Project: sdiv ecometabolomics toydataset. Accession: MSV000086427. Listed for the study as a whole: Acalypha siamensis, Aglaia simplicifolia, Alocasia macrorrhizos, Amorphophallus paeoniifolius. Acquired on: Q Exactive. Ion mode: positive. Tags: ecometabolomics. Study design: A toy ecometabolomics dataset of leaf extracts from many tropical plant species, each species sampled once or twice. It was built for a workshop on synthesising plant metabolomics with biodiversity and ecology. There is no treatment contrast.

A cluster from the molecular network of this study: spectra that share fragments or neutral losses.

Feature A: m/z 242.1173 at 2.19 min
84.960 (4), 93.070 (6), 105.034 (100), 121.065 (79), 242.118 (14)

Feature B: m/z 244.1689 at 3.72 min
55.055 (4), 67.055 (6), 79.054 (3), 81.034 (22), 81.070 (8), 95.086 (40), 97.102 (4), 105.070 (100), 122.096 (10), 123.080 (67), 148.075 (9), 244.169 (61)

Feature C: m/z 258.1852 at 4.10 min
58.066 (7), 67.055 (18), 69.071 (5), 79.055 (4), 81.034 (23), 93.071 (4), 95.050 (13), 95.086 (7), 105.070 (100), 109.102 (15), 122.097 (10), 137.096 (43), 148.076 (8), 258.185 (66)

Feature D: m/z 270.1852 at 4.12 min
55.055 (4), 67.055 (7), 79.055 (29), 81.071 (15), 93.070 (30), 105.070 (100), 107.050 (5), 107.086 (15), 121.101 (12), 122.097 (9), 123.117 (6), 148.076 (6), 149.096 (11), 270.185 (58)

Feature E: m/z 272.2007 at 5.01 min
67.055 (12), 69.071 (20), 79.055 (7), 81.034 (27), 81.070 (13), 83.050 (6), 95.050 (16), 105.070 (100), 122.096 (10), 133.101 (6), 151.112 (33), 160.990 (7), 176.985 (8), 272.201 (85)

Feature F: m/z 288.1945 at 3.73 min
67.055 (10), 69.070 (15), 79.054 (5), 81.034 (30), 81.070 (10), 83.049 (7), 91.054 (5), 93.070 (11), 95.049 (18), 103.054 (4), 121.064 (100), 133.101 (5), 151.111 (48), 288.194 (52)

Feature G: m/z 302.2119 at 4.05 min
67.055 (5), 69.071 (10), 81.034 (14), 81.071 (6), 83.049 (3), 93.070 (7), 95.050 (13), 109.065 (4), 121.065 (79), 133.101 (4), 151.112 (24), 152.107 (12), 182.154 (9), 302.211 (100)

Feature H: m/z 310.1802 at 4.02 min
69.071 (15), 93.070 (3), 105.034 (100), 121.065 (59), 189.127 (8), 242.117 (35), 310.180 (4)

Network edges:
F = E +O (15.994)
E = C +CH2 (14.016)
G = F +CH2 (14.017)
F = A +C3H10 (46.077)
C = B +CH2 (14.016)
D = C +C (12.000)
H = A +C5H8 (68.063)

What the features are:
E: [M+H]+ of N-(2-phenylethyl)deca-2,4-dienamide (C18H25NO); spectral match. CCCCCC=CC=CC(=O)NCCc1ccccc1
F: Main product ions: 121.064 C8H9O+, 81.034 C5H5O+. [M+H]+, C18H25NO2, CCCCCC=CC=CC(=O)NCCc1ccc(O)cc1, N-[2-(4-hydroxyphenyl)ethyl]deca-2,4-dienamide [level 2] A positional isomer or stereoisomer could give the same spectrum.
C: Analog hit: N-(2-phenylethyl)deca-2,4-dienamide | CCCCCC=CC=CC(=O)NCCc1ccccc1 | [M+H]+ | delta -14.0157 | -CH2. Formula C17H23NO, [M+H]+. Probably one CH2 fewer (demethylated form or lower homolog); the site is not known. The scaffold is a hypothesis.
G: Main product ions: 151.112 C10H15O+, 121.065 C8H9O+. Likely formula C19H27NO2 ([M+H]+, ion C19H28NO2+).
A: The ion is C15H16NO2+. Class: Phenols.
B: Peaks explained: 123.080 C8H11O+, 105.070 C8H9+, 95.086 C7H11+. The ion is C16H22NO+.
D: The ion is C18H24NO+. Class: Fatty Acyls.
H: Peaks explained: 242.117 C15H16NO2+, 189.127 C13H17O+, 121.065 C8H9O+, 105.034 C7H5O+, 69.071 C5H9+. The ion is C20H24NO2+. Class: Benzene and substituted derivatives.
